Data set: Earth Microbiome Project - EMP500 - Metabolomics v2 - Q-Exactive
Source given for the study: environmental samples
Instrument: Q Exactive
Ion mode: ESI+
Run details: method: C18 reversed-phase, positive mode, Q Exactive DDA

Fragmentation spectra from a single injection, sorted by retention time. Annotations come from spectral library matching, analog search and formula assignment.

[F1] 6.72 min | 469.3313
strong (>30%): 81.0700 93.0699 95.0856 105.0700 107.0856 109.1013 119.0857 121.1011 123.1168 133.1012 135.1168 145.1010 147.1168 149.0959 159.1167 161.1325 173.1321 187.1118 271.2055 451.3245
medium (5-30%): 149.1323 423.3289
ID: Level 3: C30H44O4 | [M+H]+ | CC1(C(=O)O)CCC2(C)CCC3(C)C(=C2C1)CC(=O)C1C2(C)CCC(=O)C(C)(C)C2CCC13C or isomer.
Peak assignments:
m/z 161.1325 C12H17+
m/z 149.1323 C11H17+
m/z 149.0959 C10H13O+
m/z 123.1168 C9H15+
m/z 119.0857 C9H11+
m/z 109.1013 C8H13+
m/z 107.0856 C8H11+
m/z 105.0700 C8H9+
m/z 95.0856 C7H11+
m/z 93.0699 C7H9+
m/z 81.0700 C6H9+

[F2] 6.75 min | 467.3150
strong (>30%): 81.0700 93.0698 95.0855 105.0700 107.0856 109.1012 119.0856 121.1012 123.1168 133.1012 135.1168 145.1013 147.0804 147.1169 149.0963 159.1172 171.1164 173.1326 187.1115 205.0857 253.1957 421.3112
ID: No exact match. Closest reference: enoxolone, CC1(C(=O)O)CCC2(C)CCC3(C)C(=CC(=O)C4C5(C)CCC(O)C(C)(C)C5CCC43C)C2C1 ([M+H-H2O]+ 453.3363), shifted by +13.9793 (+O -H2). That gives C30H43O4+. The formula is firmer than the structure.
Peak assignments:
m/z 421.3112 C29H41O2+ (CH2O2 lost)
m/z 187.1115 C13H15O+
m/z 149.0963 C10H13O+
m/z 147.0804 C10H11O+
m/z 123.1168 C9H15+
m/z 119.0856 C9H11+
m/z 109.1012 C8H13+
m/z 107.0856 C8H11+
m/z 105.0700 C8H9+
m/z 95.0855 C7H11+
m/z 93.0698 C7H9+
m/z 81.0700 C6H9+

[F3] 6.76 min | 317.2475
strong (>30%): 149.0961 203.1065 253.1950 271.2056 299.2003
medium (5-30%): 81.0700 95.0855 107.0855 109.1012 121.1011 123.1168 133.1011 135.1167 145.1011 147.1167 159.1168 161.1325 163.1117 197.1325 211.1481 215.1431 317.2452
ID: C21H33O2+; most likely C21H32O2 as [M+H]+. No structure assigned.
Ranked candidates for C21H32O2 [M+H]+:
5beta-pregnan-3,20-dione, CC(=O)C1CCC2C3CCC4CC(=O)CCC4(C)C3CCC12C: 7%
CCOC1CCC2(C)C(=CCC3C4CCC(=O)C4(C)CCC32)C1: 5%
not listed: 88%
Peak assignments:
m/z 317.2452 C21H33O2+ precursor
m/z 271.2056 C19H27O+ (C2H6O lost)
m/z 253.1950 C19H25+ (C2H8O2 lost)
m/z 215.1431 C15H19O+ (C6H14O lost)
m/z 203.1065 C13H15O2+ (C8H18 lost)
m/z 163.1117 C11H15O+ (C10H18O lost)
m/z 161.1325 C12H17+ (C9H16O2 lost)
m/z 149.0961 C10H13O+ (C11H20O lost)
m/z 123.1168 C9H15+ (C12H18O2 lost)
m/z 109.1012 C8H13+
m/z 107.0855 C8H11+
m/z 95.0855 C7H11+
m/z 81.0700 C6H9+

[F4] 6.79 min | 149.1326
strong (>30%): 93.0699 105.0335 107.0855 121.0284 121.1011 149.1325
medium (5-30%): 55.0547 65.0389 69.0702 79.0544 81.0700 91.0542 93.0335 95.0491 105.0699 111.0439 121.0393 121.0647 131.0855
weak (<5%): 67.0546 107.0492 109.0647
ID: Composition C11H17+; not identified further.
Peak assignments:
m/z 149.1325 C11H17+ precursor
m/z 107.0855 C8H11+ (C3H6 lost)
m/z 105.0699 C8H9+ (C3H8 lost)
m/z 93.0699 C7H9+ (C4H8 lost)
m/z 91.0542 C7H7+ (C4H10 lost)
m/z 81.0700 C6H9+ (C5H8 lost)
m/z 79.0544 C6H7+ (C5H10 lost)
m/z 69.0702 C5H9+ (C6H8 lost)
m/z 67.0546 C5H7+ (C6H10 lost)
m/z 65.0389 C5H5+ (C6H12 lost)
m/z 55.0547 C4H7+ (C7H10 lost)

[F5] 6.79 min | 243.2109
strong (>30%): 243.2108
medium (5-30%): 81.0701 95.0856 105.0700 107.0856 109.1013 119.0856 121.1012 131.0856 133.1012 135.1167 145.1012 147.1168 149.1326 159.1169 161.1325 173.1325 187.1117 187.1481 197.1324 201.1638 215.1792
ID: Composition C18H27+; not identified further.
Peak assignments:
m/z 243.2108 C18H27+ precursor
m/z 215.1792 C16H23+ (C2H4 lost)
m/z 201.1638 C15H21+ (C3H6 lost)
m/z 187.1481 C14H19+ (C4H8 lost)
m/z 161.1325 C12H17+ (C6H10 lost)
m/z 149.1326 C11H17+ (C7H10 lost)
m/z 119.0856 C9H11+ (C9H16 lost)
m/z 109.1013 C8H13+ (C10H14 lost)
m/z 107.0856 C8H11+ (C10H16 lost)
m/z 105.0700 C8H9+ (C10H18 lost)
m/z 95.0856 C7H11+ (C11H16 lost)
m/z 81.0701 C6H9+ (C12H18 lost)
